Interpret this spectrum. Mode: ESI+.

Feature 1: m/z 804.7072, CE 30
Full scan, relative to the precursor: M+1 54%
++++ above 60% of base peak: 519.4405 [C33H59O4+] 533.4562 [C34H61O4+] 561.4875 [C36H65O4+]
+++ 25-60%: 95.0853 [C7H11+] 121.1009 [C9H13+] 135.1167 [C10H15+] 505.4251 [C32H57O4+] 547.4717 [C35H63O4+]
++ 5-25%: 97.1010 [C7H13+] 109.1009 [C8H13+]
Level 3: TG 47:3 | C50H90O6 | [M+NH4]+. It comes off at 20.3 min.

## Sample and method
Organism: Caenorhabditis elegans
Acquired on: Thermo Orbitrap ID-X Tribrid
This injection: time: day 1 adult; medium: NGM plates with OP50, 51 mM NaCl; material: whole worms (day 1 adults); method: positive mode lipidomics, C18; genotype: osm-8(dr170) ptr-23(dr180) double mutant; chromatography: Reversed phase; Thermo Accucore Vanquish C18+ UHPLC (100 x 2.1mm, 1.5um)
Data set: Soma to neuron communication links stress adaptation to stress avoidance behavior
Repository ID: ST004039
